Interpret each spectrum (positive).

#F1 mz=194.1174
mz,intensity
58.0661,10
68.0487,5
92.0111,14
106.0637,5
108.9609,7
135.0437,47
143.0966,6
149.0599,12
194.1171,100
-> Ion C11H16NO2+, likely [M+H]+ of C11H15NO2; structure open. Estimated probability 0.95. Retention time: 20.5 min.
Assigned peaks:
58.0661: C3H8N+
68.0487: C4H6N+
135.0437: C8H7O2+ loss of C3H9N
149.0599: C9H9O2+ loss of C2H7N
194.1171: precursor

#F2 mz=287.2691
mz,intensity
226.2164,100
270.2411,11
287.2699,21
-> Ion C16H35N2O2+, likely [M+H]+ of C16H34N2O2; structure open. Estimated probability 0.90. Retention time: 22.6 min.
Structure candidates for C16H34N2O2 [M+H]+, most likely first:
N-[2-(2-hydroxyethylamino)ethyl]dodecanamide, CCCCCCCCCCCC(=O)NCCNCCO (30%)
N-[2-(2-aminoethoxy)ethyl]dodecanamide, CCCCCCCCCCCC(=O)NCCOCCN (17%)
none of these (53%)
Assigned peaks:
226.2164: C14H28NO+ loss of C2H7NO
287.2699: precursor

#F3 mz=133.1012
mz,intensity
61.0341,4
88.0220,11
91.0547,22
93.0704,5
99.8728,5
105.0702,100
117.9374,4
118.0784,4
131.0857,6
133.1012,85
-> The ion is C10H13+. Estimated probability 1.00. Retention time: 20.2 min.
Assigned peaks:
91.0547: C7H7+ loss of C3H6
93.0704: C7H9+ loss of C3H4
105.0702: C8H9+ loss of C2H4
133.1012: precursor

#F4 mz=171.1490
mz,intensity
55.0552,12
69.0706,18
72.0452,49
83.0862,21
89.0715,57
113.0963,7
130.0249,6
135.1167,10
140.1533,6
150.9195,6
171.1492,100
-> Ion C9H19N2O+, likely [M+H]+ of C9H18N2O; structure open. Estimated probability 0.90. Retention time: 20.1 min.
Structure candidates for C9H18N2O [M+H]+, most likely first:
3-Cyclohexyl-1,1-dimethylurea, CN(C)C(=O)NC1CCCCC1 (49%)
none of these (51%)
Assigned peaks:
55.0552: C4H7+
69.0706: C5H9+
72.0452: C3H6NO+ loss of C6H13N
83.0862: C6H11+ loss of C3H8N2O
89.0715: C3H9N2O+ loss of C6H10
113.0963: C7H13O+ loss of C2H6N2
171.1492: precursor

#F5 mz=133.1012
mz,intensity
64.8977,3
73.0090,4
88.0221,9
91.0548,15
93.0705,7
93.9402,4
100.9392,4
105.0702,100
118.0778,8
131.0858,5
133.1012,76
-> The ion is C10H13+. Estimated probability 1.00. Retention time: 20.1 min.
Assigned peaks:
91.0548: C7H7+ loss of C3H6
93.0705: C7H9+ loss of C3H4
105.0702: C8H9+ loss of C2H4
133.1012: precursor

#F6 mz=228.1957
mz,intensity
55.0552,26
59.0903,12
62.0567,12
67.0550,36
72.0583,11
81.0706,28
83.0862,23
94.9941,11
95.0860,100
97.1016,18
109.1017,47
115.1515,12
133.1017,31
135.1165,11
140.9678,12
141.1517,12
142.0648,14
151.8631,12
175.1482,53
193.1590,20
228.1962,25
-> The ion is C13H26NO2+. Estimated probability 0.99. Retention time: 22.6 min.
Assigned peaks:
55.0552: C4H7+
67.0550: C5H7+
81.0706: C6H9+
83.0862: C6H11+
95.0860: C7H11+
97.1016: C7H13+
109.1017: C8H13+
133.1017: C10H13+ loss of C3H13NO2
135.1165: C10H15+ loss of C3H11NO2
175.1482: C13H19+ loss of 2 H2O + NH3
193.1590: C13H21O+ loss of H2O + NH3
228.1962: precursor

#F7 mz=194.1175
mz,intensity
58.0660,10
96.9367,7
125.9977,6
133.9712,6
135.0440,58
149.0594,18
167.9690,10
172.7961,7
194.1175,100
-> The ion is C11H16NO2+. Estimated probability 0.99. Retention time: 22.3 min.
Structure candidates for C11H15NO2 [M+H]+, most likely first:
3,4-Methylenedioxy-N-methylamphetamine (MDMA), CNC(C)Cc1ccc2c(c1)OCO2 (40%)
1,3-Benzodioxolylbutanamine, CCC(N)Cc1ccc2c(c1)OCO2 (7%)
Lobivine, CN(C)CCc1ccc2c(c1)OCO2 (6%)
3,4-Methylenedioxyphentermine, CC(C)(N)Cc1ccc2c(c1)OCO2 (4%)
none of these (43%)
Assigned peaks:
58.0660: C3H8N+
135.0440: C8H7O2+ loss of C3H9N
149.0594: C9H9O2+ loss of C2H7N
194.1175: precursor

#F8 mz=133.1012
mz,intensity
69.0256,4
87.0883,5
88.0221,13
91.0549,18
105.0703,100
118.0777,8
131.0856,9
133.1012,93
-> The ion is C10H13+. Estimated probability 1.00. Retention time: 20.4 min.
Assigned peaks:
91.0549: C7H7+ loss of C3H6
105.0703: C8H9+ loss of C2H4
133.1012: precursor

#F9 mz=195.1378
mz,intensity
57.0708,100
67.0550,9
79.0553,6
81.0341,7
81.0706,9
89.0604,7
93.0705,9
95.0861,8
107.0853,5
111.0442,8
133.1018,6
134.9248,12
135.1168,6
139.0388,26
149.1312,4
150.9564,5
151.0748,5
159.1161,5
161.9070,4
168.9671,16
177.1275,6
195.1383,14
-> Ion C12H19O2+, likely [M+H]+ of C12H18O2; structure open. Estimated probability 0.95. Retention time: 22.1 min.
Assigned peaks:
57.0708: C4H9+
67.0550: C5H7+
79.0553: C6H7+
81.0341: C5H5O+
81.0706: C6H9+
93.0705: C7H9+
95.0861: C7H11+
107.0853: C8H11+ loss of C4H8O2
111.0442: C6H7O2+ loss of C6H12
133.1018: C10H13+ loss of C2H6O2
135.1168: C10H15+ loss of C2H4O2
177.1275: C12H17O+ loss of H2O
195.1383: precursor

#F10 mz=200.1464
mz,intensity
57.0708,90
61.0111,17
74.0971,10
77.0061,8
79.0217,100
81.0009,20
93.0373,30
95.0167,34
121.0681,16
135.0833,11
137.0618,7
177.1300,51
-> No confident match or formula. Retention time: 20.1 min.

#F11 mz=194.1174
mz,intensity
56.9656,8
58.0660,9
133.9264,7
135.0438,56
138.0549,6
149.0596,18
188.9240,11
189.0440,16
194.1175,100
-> The ion is C11H16NO2+. Estimated probability 0.99. Retention time: 21.7 min.
Structure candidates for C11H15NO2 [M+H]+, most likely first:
3,4-Methylenedioxy-N-methylamphetamine (MDMA), CNC(C)Cc1ccc2c(c1)OCO2 (40%)
1,3-Benzodioxolylbutanamine, CCC(N)Cc1ccc2c(c1)OCO2 (7%)
Lobivine, CN(C)CCc1ccc2c(c1)OCO2 (6%)
3,4-Methylenedioxyphentermine, CC(C)(N)Cc1ccc2c(c1)OCO2 (4%)
none of these (43%)
Assigned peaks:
58.0660: C3H8N+
135.0438: C8H7O2+ loss of C3H9N
138.0549: C7H8NO2+ loss of C4H8
149.0596: C9H9O2+ loss of C2H7N
194.1175: precursor

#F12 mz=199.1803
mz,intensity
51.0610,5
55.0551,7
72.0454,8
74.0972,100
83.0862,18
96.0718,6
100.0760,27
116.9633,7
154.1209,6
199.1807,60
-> Ion C11H23N2O+, likely [M+H]+ of C11H22N2O; structure open. Class: Organic carbonic acids and derivatives. Estimated probability 0.95. Retention time: 20.5 min.
Structure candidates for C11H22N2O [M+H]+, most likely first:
3-cyclohexyl-1,1-diethylurea, CCN(CC)C(=O)NC1CCCCC1 (20%)
none of these (80%)
Assigned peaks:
55.0551: C4H7+
72.0454: C3H6NO+
74.0972: C4H12N+
83.0862: C6H11+
100.0760: C5H10NO+ loss of C6H13N
199.1807: precursor

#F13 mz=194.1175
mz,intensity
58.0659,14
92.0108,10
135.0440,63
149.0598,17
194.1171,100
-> Ion C11H16NO2+, likely [M+H]+ of C11H15NO2; structure open. Estimated probability 0.93. Retention time: 22.8 min.
Structure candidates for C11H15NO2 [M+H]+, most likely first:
1,3-Benzodioxolylbutanamine, CCC(N)Cc1ccc2c(c1)OCO2 (8%)
CNC(C)Cc1cccc(C(=O)O)c1 (in silico) (3%)
none of these (89%)
Assigned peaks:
58.0659: C3H8N+
135.0440: C8H7O2+ loss of C3H9N
149.0598: C9H9O2+ loss of C2H7N
194.1171: precursor

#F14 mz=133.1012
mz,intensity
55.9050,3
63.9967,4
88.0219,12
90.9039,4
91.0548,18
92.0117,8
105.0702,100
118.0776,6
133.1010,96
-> The ion is C10H13+. Estimated probability 1.00. Retention time: 20.6 min.
Assigned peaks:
91.0548: C7H7+ loss of C3H6
105.0702: C8H9+ loss of C2H4
133.1010: precursor

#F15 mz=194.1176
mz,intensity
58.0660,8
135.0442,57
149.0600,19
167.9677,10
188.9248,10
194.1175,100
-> The ion is C11H16NO2+. Estimated probability 0.99. Retention time: 22.6 min.
Structure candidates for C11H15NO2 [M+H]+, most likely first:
3,4-Methylenedioxy-N-methylamphetamine (MDMA), CNC(C)Cc1ccc2c(c1)OCO2 (42%)
1,3-Benzodioxolylbutanamine, CCC(N)Cc1ccc2c(c1)OCO2 (7%)
Lobivine, CN(C)CCc1ccc2c(c1)OCO2 (6%)
3,4-Methylenedioxyphentermine, CC(C)(N)Cc1ccc2c(c1)OCO2 (4%)
none of these (41%)
Assigned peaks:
58.0660: C3H8N+
135.0442: C8H7O2+ loss of C3H9N
149.0600: C9H9O2+ loss of C2H7N
194.1175: precursor

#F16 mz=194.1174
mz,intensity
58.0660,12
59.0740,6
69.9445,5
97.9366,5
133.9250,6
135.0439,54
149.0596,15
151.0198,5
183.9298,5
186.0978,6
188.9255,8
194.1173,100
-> The ion is C11H16NO2+. Estimated probability 0.99. Retention time: 20.9 min.
Structure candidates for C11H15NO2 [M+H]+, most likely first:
3,4-Methylenedioxy-N-methylamphetamine (MDMA), CNC(C)Cc1ccc2c(c1)OCO2 (40%)
1,3-Benzodioxolylbutanamine, CCC(N)Cc1ccc2c(c1)OCO2 (7%)
Lobivine, CN(C)CCc1ccc2c(c1)OCO2 (6%)
3,4-Methylenedioxyphentermine, CC(C)(N)Cc1ccc2c(c1)OCO2 (4%)
none of these (43%)
Assigned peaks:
58.0660: C3H8N+
135.0439: C8H7O2+ loss of C3H9N
149.0596: C9H9O2+ loss of C2H7N
194.1173: precursor

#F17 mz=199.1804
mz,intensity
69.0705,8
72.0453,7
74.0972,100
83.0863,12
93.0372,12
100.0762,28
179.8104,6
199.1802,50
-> Ion C11H23N2O+, likely [M+H]+ of C11H22N2O; structure open. Class: Organic carbonic acids and derivatives. Estimated probability 0.95. Retention time: 20.1 min.
Structure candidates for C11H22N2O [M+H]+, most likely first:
3-cyclohexyl-1,1-diethylurea, CCN(CC)C(=O)NC1CCCCC1 (20%)
none of these (80%)
Assigned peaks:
69.0705: C5H9+
72.0453: C3H6NO+
74.0972: C4H12N+
83.0863: C6H11+
100.0762: C5H10NO+ loss of C6H13N
199.1802: precursor

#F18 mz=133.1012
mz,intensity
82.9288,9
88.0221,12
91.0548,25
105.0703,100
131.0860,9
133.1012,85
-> The ion is C10H13+. Estimated probability 1.00. Retention time: 20.9 min.
Assigned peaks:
91.0548: C7H7+ loss of C3H6
105.0703: C8H9+ loss of C2H4
133.1012: precursor

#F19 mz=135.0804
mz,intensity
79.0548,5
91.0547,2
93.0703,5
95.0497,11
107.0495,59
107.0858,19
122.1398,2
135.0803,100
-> The ion is C9H11O+. Class: Phenol ethers. Estimated probability 1.00. Retention time: 21.2 min.
Assigned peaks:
79.0548: C6H7+ loss of C3H4O
91.0547: C7H7+ loss of C2H4O
93.0703: C7H9+ loss of C2H2O
95.0497: C6H7O+ loss of C3H4
107.0495: C7H7O+ loss of C2H4
107.0858: C8H11+ loss of CO
135.0803: precursor

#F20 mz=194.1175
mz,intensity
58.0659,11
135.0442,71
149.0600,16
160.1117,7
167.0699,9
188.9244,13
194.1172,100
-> The ion is C11H16NO2+. Estimated probability 0.99. Retention time: 20.7 min.
Structure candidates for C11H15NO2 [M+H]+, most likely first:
3,4-Methylenedioxy-N-methylamphetamine (MDMA), CNC(C)Cc1ccc2c(c1)OCO2 (41%)
1,3-Benzodioxolylbutanamine, CCC(N)Cc1ccc2c(c1)OCO2 (7%)
Lobivine, CN(C)CCc1ccc2c(c1)OCO2 (6%)
3,4-Methylenedioxyphentermine, CC(C)(N)Cc1ccc2c(c1)OCO2 (4%)
none of these (42%)
Assigned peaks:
58.0659: C3H8N+
135.0442: C8H7O2+ loss of C3H9N
149.0600: C9H9O2+ loss of C2H7N
194.1172: precursor

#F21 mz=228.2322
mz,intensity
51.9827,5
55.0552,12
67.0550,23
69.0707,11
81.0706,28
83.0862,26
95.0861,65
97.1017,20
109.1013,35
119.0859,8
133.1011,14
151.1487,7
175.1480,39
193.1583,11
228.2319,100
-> The ion is C14H30NO+. Estimated probability 0.97. Retention time: 22.7 min.
Assigned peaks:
55.0552: C4H7+
67.0550: C5H7+
69.0707: C5H9+
81.0706: C6H9+
83.0862: C6H11+
95.0861: C7H11+
97.1017: C7H13+
109.1013: C8H13+
151.1487: C11H19+ loss of C3H11NO
228.2319: precursor

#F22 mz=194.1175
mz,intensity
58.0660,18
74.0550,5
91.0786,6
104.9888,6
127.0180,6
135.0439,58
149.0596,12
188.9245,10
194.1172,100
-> The ion is C11H16NO2+. Estimated probability 0.99. Retention time: 22.1 min.
Structure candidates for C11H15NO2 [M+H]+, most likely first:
3,4-Methylenedioxy-N-methylamphetamine (MDMA), CNC(C)Cc1ccc2c(c1)OCO2 (40%)
1,3-Benzodioxolylbutanamine, CCC(N)Cc1ccc2c(c1)OCO2 (7%)
Lobivine, CN(C)CCc1ccc2c(c1)OCO2 (6%)
3,4-Methylenedioxyphentermine, CC(C)(N)Cc1ccc2c(c1)OCO2 (4%)
none of these (43%)
Assigned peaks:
58.0660: C3H8N+
135.0439: C8H7O2+ loss of C3H9N
149.0596: C9H9O2+ loss of C2H7N
194.1172: precursor

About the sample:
MS platform: Q Exactive
Study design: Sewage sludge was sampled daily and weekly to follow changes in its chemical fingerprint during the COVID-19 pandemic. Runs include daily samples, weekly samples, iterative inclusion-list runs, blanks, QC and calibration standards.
Sample: material: sewage sludge; method: iterative inclusion list acquisition
Project: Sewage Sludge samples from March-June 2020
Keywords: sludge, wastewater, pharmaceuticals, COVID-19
